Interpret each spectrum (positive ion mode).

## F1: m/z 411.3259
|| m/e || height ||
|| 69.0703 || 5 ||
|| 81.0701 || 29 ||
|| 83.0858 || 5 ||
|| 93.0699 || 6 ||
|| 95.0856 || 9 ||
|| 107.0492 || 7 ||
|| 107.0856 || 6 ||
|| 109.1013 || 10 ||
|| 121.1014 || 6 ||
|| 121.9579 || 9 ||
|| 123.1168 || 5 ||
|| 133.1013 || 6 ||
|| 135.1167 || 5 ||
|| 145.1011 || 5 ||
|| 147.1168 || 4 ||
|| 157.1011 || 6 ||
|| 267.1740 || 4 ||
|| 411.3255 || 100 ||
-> Composition C28H43O2+; not identified further. Observed at 340 s.
Assigned peaks: 411.3255 C28H43O2+ precursor | 267.1740 C19H23O+ | 157.1011 C12H13+ | 147.1168 C11H15+ | 145.1011 C11H13+ | 135.1167 C10H15+ | 133.1013 C10H13+ | 123.1168 C9H15+ | 121.1014 C9H13+ | 109.1013 C8H13+ | 107.0856 C8H11+ | 107.0492 C7H7O+ | 95.0856 C7H11+ | 93.0699 C7H9+ | 83.0858 C6H11+ | 81.0701 C6H9+ | 69.0703 C5H9+

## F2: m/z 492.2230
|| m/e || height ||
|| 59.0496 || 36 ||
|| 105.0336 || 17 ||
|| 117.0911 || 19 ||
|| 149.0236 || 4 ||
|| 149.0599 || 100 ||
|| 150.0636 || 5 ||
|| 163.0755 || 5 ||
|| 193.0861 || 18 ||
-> C25H34NO9+; most likely C25H30O9 as [M+NH4]+. No structure assigned. Observed at 325 s.
Assigned peaks: 193.0861 C11H13O3+ | 163.0755 C10H11O2+ | 149.0599 C9H9O2+ | 117.0911 C6H13O2+ | 105.0336 C7H5O+ | 59.0496 C3H7O+

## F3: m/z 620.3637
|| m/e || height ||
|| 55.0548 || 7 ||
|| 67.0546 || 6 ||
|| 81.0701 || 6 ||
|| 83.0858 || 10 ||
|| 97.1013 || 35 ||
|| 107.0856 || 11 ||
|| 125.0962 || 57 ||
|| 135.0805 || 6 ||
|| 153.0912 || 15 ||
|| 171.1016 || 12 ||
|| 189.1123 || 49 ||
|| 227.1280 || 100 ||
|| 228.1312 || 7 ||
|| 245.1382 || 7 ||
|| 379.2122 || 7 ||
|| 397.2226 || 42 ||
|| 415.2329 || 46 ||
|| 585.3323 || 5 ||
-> Tentative composition C30H54NO12+. Observed at 336 s.
Assigned peaks: 415.2329 C21H35O8+ | 397.2226 C21H33O7+ | 245.1382 C12H21O5+ | 227.1280 C12H19O4+ | 189.1123 C9H17O4+ | 171.1016 C9H15O3+ | 153.0912 C9H13O2+ | 135.0805 C9H11O+ | 125.0962 C8H13O+ | 107.0856 C8H11+ | 97.1013 C7H13+ | 83.0858 C6H11+ | 81.0701 C6H9+ | 67.0546 C5H7+ | 55.0548 C4H7+

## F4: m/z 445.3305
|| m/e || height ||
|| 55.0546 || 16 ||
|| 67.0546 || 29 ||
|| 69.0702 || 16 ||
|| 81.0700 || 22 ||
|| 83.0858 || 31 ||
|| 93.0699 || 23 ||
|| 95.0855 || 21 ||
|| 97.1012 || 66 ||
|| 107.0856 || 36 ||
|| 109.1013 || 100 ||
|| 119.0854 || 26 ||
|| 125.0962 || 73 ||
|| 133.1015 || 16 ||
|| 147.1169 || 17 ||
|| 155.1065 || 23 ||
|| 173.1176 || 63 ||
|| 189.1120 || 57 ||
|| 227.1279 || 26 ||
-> Composition C28H45O4+; not identified further. Observed at 319 s.
Assigned peaks: 227.1279 C12H19O4+ | 189.1120 C9H17O4+ | 173.1176 C9H17O3+ | 155.1065 C9H15O2+ | 147.1169 C11H15+ | 133.1015 C10H13+ | 125.0962 C8H13O+ | 119.0854 C9H11+ | 109.1013 C8H13+ | 107.0856 C8H11+ | 97.1012 C7H13+ | 95.0855 C7H11+ | 93.0699 C7H9+ | 83.0858 C6H11+ | 81.0700 C6H9+ | 69.0702 C5H9+ | 67.0546 C5H7+ | 55.0546 C4H7+

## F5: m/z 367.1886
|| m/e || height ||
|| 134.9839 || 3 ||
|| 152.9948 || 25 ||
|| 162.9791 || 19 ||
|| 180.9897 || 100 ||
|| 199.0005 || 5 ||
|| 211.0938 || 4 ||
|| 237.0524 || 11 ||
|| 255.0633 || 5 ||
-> C16H32O7P+; most likely C16H31O7P as [M+H]+. No structure assigned. Class: Organic phosphonic acids and derivatives. Observed at 332 s.
Structure candidates for C16H31O7P [M+H]+, most likely first: CCCCOC(=O)CC(C(=O)O)P(=O)(OCCCC)OCCCC (in silico) (7%) | CCCCOC(=O)CC(C(=O)OCCCC)P(=O)(OCC)OCC (in silico) (5%) | something else (88%)
Assigned peaks: 255.0633 C8H16O7P+ | 237.0524 C8H14O6P+ | 199.0005 C4H8O7P+ | 180.9897 C4H6O6P+ | 162.9791 C4H4O5P+ | 152.9948 C3H6O5P+

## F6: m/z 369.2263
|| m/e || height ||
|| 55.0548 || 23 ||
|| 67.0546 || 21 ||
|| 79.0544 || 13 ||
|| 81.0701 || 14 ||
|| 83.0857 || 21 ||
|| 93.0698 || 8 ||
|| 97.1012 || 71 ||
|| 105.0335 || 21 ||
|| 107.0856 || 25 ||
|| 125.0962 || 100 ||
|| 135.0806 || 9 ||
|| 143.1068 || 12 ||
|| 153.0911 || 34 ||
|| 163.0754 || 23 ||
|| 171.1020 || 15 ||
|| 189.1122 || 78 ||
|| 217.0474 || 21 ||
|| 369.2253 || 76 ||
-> Composition C20H33O6+; not identified further. Observed at 328 s.
Assigned peaks: 369.2253 C20H33O6+ precursor | 189.1122 C9H17O4+ | 171.1020 C9H15O3+ | 163.0754 C10H11O2+ | 153.0911 C9H13O2+ | 143.1068 C8H15O2+ | 135.0806 C9H11O+ | 125.0962 C8H13O+ | 107.0856 C8H11+ | 105.0335 C7H5O+ | 97.1012 C7H13+ | 93.0698 C7H9+ | 83.0857 C6H11+ | 81.0701 C6H9+ | 79.0544 C6H7+ | 67.0546 C5H7+ | 55.0548 C4H7+

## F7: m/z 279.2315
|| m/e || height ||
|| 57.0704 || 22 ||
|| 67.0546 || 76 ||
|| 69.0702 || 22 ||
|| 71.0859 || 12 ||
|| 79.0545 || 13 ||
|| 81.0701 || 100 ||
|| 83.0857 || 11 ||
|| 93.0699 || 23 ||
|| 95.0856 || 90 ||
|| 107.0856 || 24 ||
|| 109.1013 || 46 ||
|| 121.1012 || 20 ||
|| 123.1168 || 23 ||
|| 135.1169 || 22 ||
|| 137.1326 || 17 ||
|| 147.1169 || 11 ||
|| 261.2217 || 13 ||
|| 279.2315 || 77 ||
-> Composition C18H31O2+; not identified further. Class: Fatty Acyls. Observed at 330 s.
Assigned peaks: 279.2315 C18H31O2+ precursor | 261.2217 C18H29O+ (H2O lost) | 147.1169 C11H15+ | 137.1326 C10H17+ | 135.1169 C10H15+ | 123.1168 C9H15+ | 121.1012 C9H13+ | 109.1013 C8H13+ | 107.0856 C8H11+ | 95.0856 C7H11+ | 93.0699 C7H9+ | 83.0857 C6H11+ | 81.0701 C6H9+ | 79.0545 C6H7+ | 71.0859 C5H11+ | 69.0702 C5H9+ | 67.0546 C5H7+ | 57.0704 C4H9+

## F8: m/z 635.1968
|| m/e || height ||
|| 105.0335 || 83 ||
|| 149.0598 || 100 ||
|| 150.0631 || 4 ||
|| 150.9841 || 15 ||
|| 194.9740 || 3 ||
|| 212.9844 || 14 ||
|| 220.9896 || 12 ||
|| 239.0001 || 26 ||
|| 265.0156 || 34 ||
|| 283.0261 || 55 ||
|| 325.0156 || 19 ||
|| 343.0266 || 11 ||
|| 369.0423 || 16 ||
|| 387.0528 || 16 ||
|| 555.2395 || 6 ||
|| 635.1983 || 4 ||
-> No confident match or formula. Observed at 348 s.

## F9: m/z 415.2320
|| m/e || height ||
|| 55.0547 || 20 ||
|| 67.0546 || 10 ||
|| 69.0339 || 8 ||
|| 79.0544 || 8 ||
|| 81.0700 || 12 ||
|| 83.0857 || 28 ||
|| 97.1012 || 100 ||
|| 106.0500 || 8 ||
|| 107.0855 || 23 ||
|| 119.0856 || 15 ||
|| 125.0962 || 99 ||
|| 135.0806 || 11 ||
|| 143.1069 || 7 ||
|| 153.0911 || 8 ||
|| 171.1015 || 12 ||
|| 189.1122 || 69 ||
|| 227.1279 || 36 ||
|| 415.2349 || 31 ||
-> Composition C21H35O8+; not identified further. Observed at 329 s.
Assigned peaks: 415.2349 C21H35O8+ precursor | 227.1279 C12H19O4+ | 189.1122 C9H17O4+ | 171.1015 C9H15O3+ | 153.0911 C9H13O2+ | 143.1069 C8H15O2+ | 135.0806 C9H11O+ | 125.0962 C8H13O+ | 119.0856 C9H11+ | 107.0855 C8H11+ | 97.1012 C7H13+ | 83.0857 C6H11+ | 81.0700 C6H9+ | 79.0544 C6H7+ | 69.0339 C4H5O+ | 67.0546 C5H7+ | 55.0547 C4H7+

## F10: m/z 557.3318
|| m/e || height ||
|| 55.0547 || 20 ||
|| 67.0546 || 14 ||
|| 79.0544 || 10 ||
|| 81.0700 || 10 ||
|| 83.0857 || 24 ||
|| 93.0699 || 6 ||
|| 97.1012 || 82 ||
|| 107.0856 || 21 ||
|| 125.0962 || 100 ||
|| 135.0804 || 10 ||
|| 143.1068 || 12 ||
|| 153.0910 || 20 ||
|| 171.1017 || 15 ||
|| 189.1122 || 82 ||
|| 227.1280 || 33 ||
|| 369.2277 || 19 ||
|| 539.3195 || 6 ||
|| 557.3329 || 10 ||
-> Composition C29H49O10+; not identified further. Observed at 329 s.
Assigned peaks: 557.3329 C29H49O10+ precursor | 539.3195 C29H47O9+ (H2O lost) | 369.2277 C20H33O6+ | 227.1280 C12H19O4+ | 189.1122 C9H17O4+ | 171.1017 C9H15O3+ | 153.0910 C9H13O2+ | 143.1068 C8H15O2+ | 135.0804 C9H11O+ | 125.0962 C8H13O+ | 107.0856 C8H11+ | 97.1012 C7H13+ | 93.0699 C7H9+ | 83.0857 C6H11+ | 81.0700 C6H9+ | 79.0544 C6H7+ | 67.0546 C5H7+ | 55.0547 C4H7+

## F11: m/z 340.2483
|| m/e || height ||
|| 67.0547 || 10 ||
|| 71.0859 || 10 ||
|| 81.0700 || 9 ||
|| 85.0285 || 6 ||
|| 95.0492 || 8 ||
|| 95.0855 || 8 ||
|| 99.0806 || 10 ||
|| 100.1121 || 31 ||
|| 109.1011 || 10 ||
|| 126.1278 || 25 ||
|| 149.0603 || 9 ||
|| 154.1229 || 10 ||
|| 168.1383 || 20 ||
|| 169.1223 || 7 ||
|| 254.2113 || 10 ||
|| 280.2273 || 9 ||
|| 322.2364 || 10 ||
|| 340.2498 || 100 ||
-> Composition C19H34NO4+; not identified further. Observed at 317 s.
Assigned peaks: 340.2498 C19H34NO4+ precursor | 322.2364 C19H32NO3+ (H2O lost) | 280.2273 C17H30NO2+ (C2H4O2 lost) | 254.2113 C15H28NO2+ (C4H6O2 lost) | 169.1223 C10H17O2+ | 168.1383 C10H18NO+ | 154.1229 C9H16NO+ | 149.0603 C9H9O2+ | 126.1278 C8H16N+ | 109.1011 C8H13+ | 100.1121 C6H14N+ | 99.0806 C6H11O+ | 95.0855 C7H11+ | 95.0492 C6H7O+ | 85.0285 C4H5O2+ | 81.0700 C6H9+ | 71.0859 C5H11+ | 67.0547 C5H7+

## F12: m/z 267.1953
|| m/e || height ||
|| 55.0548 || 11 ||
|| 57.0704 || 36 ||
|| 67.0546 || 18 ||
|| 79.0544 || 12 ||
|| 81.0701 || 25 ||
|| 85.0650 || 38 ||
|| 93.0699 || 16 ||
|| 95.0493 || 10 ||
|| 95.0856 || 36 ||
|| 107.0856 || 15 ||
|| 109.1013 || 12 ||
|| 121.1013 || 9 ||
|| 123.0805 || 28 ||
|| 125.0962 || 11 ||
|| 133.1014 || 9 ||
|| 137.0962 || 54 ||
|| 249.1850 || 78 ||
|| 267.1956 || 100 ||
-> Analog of FA 18:3;O; mass difference -28.0313, -C2H4. Formula C16H26O3, [M+H]+. Most simply C2H4 fewer (chain two carbons shorter), position undetermined. The scaffold is a hypothesis. Observed at 314 s.
Assigned peaks: 267.1956 C16H27O3+ precursor | 249.1850 C16H25O2+ (H2O lost) | 137.0962 C9H13O+ | 133.1014 C10H13+ | 125.0962 C8H13O+ | 123.0805 C8H11O+ | 121.1013 C9H13+ | 109.1013 C8H13+ | 107.0856 C8H11+ | 95.0856 C7H11+ | 95.0493 C6H7O+ | 93.0699 C7H9+ | 85.0650 C5H9O+ | 81.0701 C6H9+ | 79.0544 C6H7+ | 67.0546 C5H7+ | 57.0704 C4H9+ | 55.0548 C4H7+

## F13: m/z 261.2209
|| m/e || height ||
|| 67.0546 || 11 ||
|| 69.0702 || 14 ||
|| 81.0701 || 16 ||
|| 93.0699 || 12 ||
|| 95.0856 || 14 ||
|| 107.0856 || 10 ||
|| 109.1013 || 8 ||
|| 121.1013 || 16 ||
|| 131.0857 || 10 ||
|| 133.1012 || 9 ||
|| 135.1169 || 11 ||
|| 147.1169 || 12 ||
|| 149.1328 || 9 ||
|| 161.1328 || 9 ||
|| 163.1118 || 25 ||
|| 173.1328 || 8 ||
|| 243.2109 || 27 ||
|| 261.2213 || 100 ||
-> Composition C18H29O+; not identified further. Observed at 314 s.
Assigned peaks: 261.2213 C18H29O+ precursor | 243.2109 C18H27+ (H2O lost) | 173.1328 C13H17+ (C5H12O lost) | 163.1118 C11H15O+ (C7H14 lost) | 161.1328 C12H17+ | 149.1328 C11H17+ | 147.1169 C11H15+ | 135.1169 C10H15+ | 133.1012 C10H13+ | 131.0857 C10H11+ | 121.1013 C9H13+ | 109.1013 C8H13+ | 107.0856 C8H11+ | 95.0856 C7H11+ | 93.0699 C7H9+ | 81.0701 C6H9+ | 69.0702 C5H9+ | 67.0546 C5H7+

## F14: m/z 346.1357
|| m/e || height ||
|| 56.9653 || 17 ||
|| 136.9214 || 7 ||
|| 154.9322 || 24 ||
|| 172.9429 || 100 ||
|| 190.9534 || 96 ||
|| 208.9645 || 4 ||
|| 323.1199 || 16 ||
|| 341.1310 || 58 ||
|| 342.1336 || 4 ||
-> No confident match or formula. Observed at 344 s.

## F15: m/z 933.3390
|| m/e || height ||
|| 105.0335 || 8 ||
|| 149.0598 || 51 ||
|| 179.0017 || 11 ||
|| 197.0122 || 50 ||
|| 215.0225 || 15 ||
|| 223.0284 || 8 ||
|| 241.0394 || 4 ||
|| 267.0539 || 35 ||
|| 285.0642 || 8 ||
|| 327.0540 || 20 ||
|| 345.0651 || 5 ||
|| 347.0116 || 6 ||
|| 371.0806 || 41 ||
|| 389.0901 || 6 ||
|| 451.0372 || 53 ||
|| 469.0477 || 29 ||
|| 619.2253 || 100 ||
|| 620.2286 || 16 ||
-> Unassigned. Observed at 349 s.

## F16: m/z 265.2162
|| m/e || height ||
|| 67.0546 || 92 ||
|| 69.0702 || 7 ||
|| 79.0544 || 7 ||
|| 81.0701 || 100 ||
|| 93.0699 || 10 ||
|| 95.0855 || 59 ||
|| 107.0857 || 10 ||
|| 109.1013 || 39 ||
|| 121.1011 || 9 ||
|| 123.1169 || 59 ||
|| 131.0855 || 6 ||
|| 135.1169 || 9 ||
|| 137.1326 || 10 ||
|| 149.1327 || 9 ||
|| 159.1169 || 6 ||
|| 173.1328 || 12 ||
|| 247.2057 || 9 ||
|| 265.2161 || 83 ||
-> Composition C17H29O2+; not identified further. Observed at 316 s.
Assigned peaks: 265.2161 C17H29O2+ precursor | 247.2057 C17H27O+ (H2O lost) | 149.1327 C11H17+ | 137.1326 C10H17+ | 135.1169 C10H15+ | 131.0855 C10H11+ | 123.1169 C9H15+ | 121.1011 C9H13+ | 109.1013 C8H13+ | 107.0857 C8H11+ | 95.0855 C7H11+ | 93.0699 C7H9+ | 81.0701 C6H9+ | 79.0544 C6H7+ | 69.0702 C5H9+ | 67.0546 C5H7+

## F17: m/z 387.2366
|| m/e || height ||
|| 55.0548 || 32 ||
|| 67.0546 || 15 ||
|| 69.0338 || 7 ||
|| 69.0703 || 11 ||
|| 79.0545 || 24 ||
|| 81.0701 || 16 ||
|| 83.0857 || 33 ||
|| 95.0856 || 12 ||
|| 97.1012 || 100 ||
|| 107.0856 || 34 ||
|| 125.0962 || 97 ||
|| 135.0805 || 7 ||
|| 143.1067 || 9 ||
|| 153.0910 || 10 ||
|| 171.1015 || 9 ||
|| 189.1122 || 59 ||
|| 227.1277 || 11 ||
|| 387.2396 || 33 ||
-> Composition C20H35O7+; not identified further. Observed at 321 s.
Assigned peaks: 387.2396 C20H35O7+ precursor | 227.1277 C12H19O4+ | 189.1122 C9H17O4+ | 171.1015 C9H15O3+ | 153.0910 C9H13O2+ | 143.1067 C8H15O2+ | 135.0805 C9H11O+ | 125.0962 C8H13O+ | 107.0856 C8H11+ | 97.1012 C7H13+ | 95.0856 C7H11+ | 83.0857 C6H11+ | 81.0701 C6H9+ | 79.0545 C6H7+ | 69.0703 C5H9+ | 69.0338 C4H5O+ | 67.0546 C5H7+ | 55.0548 C4H7+

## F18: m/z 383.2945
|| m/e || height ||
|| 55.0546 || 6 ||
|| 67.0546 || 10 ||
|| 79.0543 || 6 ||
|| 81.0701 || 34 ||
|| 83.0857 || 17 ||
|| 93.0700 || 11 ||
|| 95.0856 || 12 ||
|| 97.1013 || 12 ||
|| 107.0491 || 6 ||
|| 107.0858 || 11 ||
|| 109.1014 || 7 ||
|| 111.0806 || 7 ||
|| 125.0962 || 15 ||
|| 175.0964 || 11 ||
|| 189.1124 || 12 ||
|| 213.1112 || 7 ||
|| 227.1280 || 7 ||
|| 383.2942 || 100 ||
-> Composition C26H39O2+; not identified further. Observed at 312 s.
Assigned peaks: 383.2942 C26H39O2+ precursor | 125.0962 C8H13O+ | 111.0806 C7H11O+ | 109.1014 C8H13+ | 107.0858 C8H11+ | 107.0491 C7H7O+ | 97.1013 C7H13+ | 95.0856 C7H11+ | 93.0700 C7H9+ | 83.0857 C6H11+ | 81.0701 C6H9+ | 79.0543 C6H7+ | 67.0546 C5H7+ | 55.0546 C4H7+

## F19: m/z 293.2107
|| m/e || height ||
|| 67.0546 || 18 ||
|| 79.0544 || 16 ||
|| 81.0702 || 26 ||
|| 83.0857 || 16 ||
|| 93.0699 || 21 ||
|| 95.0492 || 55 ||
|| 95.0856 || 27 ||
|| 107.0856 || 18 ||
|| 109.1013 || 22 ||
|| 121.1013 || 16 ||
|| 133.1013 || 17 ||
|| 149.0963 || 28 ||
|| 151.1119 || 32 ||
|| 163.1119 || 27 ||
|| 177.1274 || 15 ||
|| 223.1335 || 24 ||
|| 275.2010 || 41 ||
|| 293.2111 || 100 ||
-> Composition C18H29O3+; not identified further. Observed at 309 s.
Assigned peaks: 293.2111 C18H29O3+ precursor | 275.2010 C18H27O2+ (H2O lost) | 223.1335 C13H19O3+ (C5H10 lost) | 177.1274 C12H17O+ | 163.1119 C11H15O+ | 151.1119 C10H15O+ | 149.0963 C10H13O+ | 133.1013 C10H13+ | 121.1013 C9H13+ | 109.1013 C8H13+ | 107.0856 C8H11+ | 95.0856 C7H11+ | 95.0492 C6H7O+ | 93.0699 C7H9+ | 83.0857 C6H11+ | 81.0702 C6H9+ | 79.0544 C6H7+ | 67.0546 C5H7+

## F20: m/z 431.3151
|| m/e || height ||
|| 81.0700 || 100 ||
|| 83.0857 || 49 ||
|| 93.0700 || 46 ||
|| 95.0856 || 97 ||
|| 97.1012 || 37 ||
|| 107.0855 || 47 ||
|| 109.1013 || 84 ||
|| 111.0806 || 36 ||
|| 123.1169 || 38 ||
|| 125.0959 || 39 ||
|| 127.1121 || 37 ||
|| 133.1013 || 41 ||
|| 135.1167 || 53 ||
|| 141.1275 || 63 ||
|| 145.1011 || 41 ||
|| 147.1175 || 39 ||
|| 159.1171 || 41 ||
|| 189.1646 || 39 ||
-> Composition C27H43O4+; not identified further. Observed at 308 s.
Assigned peaks: 189.1646 C14H21+ | 159.1171 C12H15+ | 147.1175 C11H15+ | 145.1011 C11H13+ | 141.1275 C9H17O+ | 135.1167 C10H15+ | 133.1013 C10H13+ | 127.1121 C8H15O+ | 125.0959 C8H13O+ | 123.1169 C9H15+ | 111.0806 C7H11O+ | 109.1013 C8H13+ | 107.0855 C8H11+ | 97.1012 C7H13+ | 95.0856 C7H11+ | 93.0700 C7H9+ | 83.0857 C6H11+ | 81.0700 C6H9+

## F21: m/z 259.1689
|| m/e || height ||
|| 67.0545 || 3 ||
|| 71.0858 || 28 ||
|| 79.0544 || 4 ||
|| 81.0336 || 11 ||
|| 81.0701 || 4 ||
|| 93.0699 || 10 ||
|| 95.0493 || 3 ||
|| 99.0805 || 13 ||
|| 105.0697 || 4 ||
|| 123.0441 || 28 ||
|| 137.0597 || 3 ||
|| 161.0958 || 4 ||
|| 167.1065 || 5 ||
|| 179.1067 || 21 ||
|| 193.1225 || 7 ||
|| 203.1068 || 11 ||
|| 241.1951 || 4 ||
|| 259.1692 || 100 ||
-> Composition C17H23O2+; not identified further. Observed at 339 s.
Assigned peaks: 259.1692 C17H23O2+ precursor | 203.1068 C13H15O2+ (C4H8 lost) | 193.1225 C12H17O2+ (C5H6 lost) | 179.1067 C11H15O2+ (C6H8 lost) | 167.1065 C10H15O2+ (C7H8 lost) | 161.0958 C11H13O+ (C6H10O lost) | 137.0597 C8H9O2+ | 123.0441 C7H7O2+ | 105.0697 C8H9+ | 99.0805 C6H11O+ | 95.0493 C6H7O+ | 93.0699 C7H9+ | 81.0701 C6H9+ | 81.0336 C5H5O+ | 79.0544 C6H7+ | 71.0858 C5H11+ | 67.0545 C5H7+

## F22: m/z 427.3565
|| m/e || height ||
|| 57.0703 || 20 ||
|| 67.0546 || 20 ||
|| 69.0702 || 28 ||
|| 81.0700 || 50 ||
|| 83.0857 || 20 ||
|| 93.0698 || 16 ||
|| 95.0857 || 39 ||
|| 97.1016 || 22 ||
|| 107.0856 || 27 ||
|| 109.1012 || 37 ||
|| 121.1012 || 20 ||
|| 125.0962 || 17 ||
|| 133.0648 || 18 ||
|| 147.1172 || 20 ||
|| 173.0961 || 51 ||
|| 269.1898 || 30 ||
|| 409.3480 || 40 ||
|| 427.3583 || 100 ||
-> Formula only (level 4): ion C29H47O2+; adduct uncertain. Observed at 336 s.
Assigned peaks: 427.3583 C29H47O2+ precursor | 409.3480 C29H45O+ (H2O lost) | 269.1898 C19H25O+ | 173.0961 C12H13O+ | 147.1172 C11H15+ | 133.0648 C9H9O+ | 125.0962 C8H13O+ | 121.1012 C9H13+ | 109.1012 C8H13+ | 107.0856 C8H11+ | 97.1016 C7H13+ | 95.0857 C7H11+ | 93.0698 C7H9+ | 83.0857 C6H11+ | 81.0700 C6H9+ | 69.0702 C5H9+ | 67.0546 C5H7+ | 57.0703 C4H9+

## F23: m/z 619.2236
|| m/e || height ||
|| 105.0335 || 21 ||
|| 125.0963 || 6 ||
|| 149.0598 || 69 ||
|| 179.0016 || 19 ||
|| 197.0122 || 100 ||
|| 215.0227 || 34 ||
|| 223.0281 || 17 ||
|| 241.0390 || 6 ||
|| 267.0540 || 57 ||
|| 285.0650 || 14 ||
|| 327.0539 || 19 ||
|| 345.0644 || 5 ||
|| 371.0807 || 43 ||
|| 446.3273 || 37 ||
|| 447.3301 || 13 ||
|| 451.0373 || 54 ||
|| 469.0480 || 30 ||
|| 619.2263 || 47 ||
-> Unknown. Observed at 347 s.

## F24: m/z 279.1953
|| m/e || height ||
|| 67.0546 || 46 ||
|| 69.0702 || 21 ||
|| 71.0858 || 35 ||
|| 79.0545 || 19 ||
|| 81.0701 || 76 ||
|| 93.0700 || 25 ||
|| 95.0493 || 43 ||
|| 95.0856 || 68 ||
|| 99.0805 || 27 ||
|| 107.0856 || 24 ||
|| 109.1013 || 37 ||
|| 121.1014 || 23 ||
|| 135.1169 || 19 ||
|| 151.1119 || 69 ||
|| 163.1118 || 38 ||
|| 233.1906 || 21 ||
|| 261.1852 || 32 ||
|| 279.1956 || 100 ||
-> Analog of FA 18:3;O; mass difference -16.0313, -CH4. Ion C17H27O3+, neutral C17H26O3. The formula is firmer than the structure. Observed at 302 s.
Assigned peaks: 279.1956 C17H27O3+ precursor | 261.1852 C17H25O2+ (H2O lost) | 163.1118 C11H15O+ | 151.1119 C10H15O+ | 135.1169 C10H15+ | 121.1014 C9H13+ | 109.1013 C8H13+ | 107.0856 C8H11+ | 99.0805 C6H11O+ | 95.0856 C7H11+ | 95.0493 C6H7O+ | 93.0700 C7H9+ | 81.0701 C6H9+ | 79.0545 C6H7+ | 71.0858 C5H11+ | 69.0702 C5H9+ | 67.0546 C5H7+

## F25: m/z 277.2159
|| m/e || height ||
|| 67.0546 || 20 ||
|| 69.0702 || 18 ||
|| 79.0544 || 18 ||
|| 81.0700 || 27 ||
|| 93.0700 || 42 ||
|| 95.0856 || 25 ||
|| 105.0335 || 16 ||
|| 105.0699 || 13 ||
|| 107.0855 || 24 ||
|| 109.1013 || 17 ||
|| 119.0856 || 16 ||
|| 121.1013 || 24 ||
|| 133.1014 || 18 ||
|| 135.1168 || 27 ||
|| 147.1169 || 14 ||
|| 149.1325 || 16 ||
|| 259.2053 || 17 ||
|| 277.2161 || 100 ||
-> Composition C18H29O2+; not identified further. Observed at 342 s.
Assigned peaks: 277.2161 C18H29O2+ precursor | 259.2053 C18H27O+ (H2O lost) | 149.1325 C11H17+ | 147.1169 C11H15+ | 135.1168 C10H15+ | 133.1014 C10H13+ | 121.1013 C9H13+ | 119.0856 C9H11+ | 109.1013 C8H13+ | 107.0855 C8H11+ | 105.0699 C8H9+ | 105.0335 C7H5O+ | 95.0856 C7H11+ | 93.0700 C7H9+ | 81.0700 C6H9+ | 79.0544 C6H7+ | 69.0702 C5H9+ | 67.0546 C5H7+

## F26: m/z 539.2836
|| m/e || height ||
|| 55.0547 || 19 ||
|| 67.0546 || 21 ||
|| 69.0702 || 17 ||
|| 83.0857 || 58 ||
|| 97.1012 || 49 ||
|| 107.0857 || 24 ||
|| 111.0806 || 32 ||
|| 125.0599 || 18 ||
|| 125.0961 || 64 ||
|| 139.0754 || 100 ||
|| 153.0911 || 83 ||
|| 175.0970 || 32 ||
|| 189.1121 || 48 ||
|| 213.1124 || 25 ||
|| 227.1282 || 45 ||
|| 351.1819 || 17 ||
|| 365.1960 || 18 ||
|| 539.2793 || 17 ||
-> Composition C28H43O10+; not identified further. Observed at 311 s.
Assigned peaks: 539.2793 C28H43O10+ precursor | 365.1960 C20H29O6+ | 351.1819 C19H27O6+ | 227.1282 C12H19O4+ | 213.1124 C11H17O4+ | 189.1121 C9H17O4+ | 175.0970 C8H15O4+ | 153.0911 C9H13O2+ | 139.0754 C8H11O2+ | 125.0961 C8H13O+ | 125.0599 C7H9O2+ | 111.0806 C7H11O+ | 107.0857 C8H11+ | 97.1012 C7H13+ | 83.0857 C6H11+ | 69.0702 C5H9+ | 67.0546 C5H7+ | 55.0547 C4H7+

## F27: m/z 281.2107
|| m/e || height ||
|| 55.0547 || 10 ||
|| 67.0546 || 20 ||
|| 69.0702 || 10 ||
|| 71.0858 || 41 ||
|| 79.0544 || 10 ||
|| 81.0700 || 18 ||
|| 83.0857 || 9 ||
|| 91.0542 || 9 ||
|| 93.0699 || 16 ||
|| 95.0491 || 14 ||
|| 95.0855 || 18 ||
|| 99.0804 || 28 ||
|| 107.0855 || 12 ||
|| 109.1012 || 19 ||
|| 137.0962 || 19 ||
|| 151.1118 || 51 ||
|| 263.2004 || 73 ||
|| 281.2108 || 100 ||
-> Level 3: related to FA 18:2;O, with -CH4 (-16.0313 Da). Ion C17H29O3+, neutral C17H28O3. The scaffold is a hypothesis. Observed at 340 s.
Assigned peaks: 281.2108 C17H29O3+ precursor | 263.2004 C17H27O2+ (H2O lost) | 151.1118 C10H15O+ | 137.0962 C9H13O+ | 109.1012 C8H13+ | 107.0855 C8H11+ | 99.0804 C6H11O+ | 95.0855 C7H11+ | 95.0491 C6H7O+ | 93.0699 C7H9+ | 91.0542 C7H7+ | 83.0857 C6H11+ | 81.0700 C6H9+ | 79.0544 C6H7+ | 71.0858 C5H11+ | 69.0702 C5H9+ | 67.0546 C5H7+ | 55.0547 C4H7+

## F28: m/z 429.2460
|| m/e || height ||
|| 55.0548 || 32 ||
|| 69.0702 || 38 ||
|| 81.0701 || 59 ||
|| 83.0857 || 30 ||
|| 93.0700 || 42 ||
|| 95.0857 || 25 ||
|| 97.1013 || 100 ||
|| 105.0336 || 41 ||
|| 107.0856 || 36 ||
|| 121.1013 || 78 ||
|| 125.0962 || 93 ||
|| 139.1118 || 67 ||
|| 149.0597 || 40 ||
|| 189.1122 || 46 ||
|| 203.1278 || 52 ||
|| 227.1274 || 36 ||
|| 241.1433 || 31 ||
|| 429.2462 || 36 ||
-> Composition C22H37O8+; not identified further. Observed at 347 s.
Assigned peaks: 429.2462 C22H37O8+ precursor | 241.1433 C13H21O4+ | 227.1274 C12H19O4+ | 203.1278 C10H19O4+ | 189.1122 C9H17O4+ | 149.0597 C9H9O2+ | 139.1118 C9H15O+ | 125.0962 C8H13O+ | 121.1013 C9H13+ | 107.0856 C8H11+ | 105.0336 C7H5O+ | 97.1013 C7H13+ | 95.0857 C7H11+ | 93.0700 C7H9+ | 83.0857 C6H11+ | 81.0701 C6H9+ | 69.0702 C5H9+ | 55.0548 C4H7+

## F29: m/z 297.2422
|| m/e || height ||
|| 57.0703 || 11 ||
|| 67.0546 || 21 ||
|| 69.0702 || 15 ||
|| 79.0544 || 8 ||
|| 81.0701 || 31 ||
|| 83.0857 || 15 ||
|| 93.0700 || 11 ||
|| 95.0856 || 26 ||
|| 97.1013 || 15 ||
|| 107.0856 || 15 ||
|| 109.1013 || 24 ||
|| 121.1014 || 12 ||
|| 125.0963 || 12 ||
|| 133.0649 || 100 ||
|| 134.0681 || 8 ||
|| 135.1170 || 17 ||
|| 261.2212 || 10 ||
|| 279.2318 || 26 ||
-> Composition C18H33O3+; not identified further. Observed at 330 s.
Assigned peaks: 279.2318 C18H31O2+ (H2O lost) | 261.2212 C18H29O+ (2 H2O lost) | 135.1170 C10H15+ | 133.0649 C9H9O+ | 125.0963 C8H13O+ | 121.1014 C9H13+ | 109.1013 C8H13+ | 107.0856 C8H11+ | 97.1013 C7H13+ | 95.0856 C7H11+ | 93.0700 C7H9+ | 83.0857 C6H11+ | 81.0701 C6H9+ | 79.0544 C6H7+ | 69.0702 C5H9+ | 67.0546 C5H7+ | 57.0703 C4H9+

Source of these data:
MS platform: Q Exactive
Study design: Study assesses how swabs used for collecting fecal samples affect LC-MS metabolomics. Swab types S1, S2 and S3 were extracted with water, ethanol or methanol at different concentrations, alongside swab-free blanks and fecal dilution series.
Run type: blank
Method: C18 RP-UHPLC Q Exactive positive
Dataset: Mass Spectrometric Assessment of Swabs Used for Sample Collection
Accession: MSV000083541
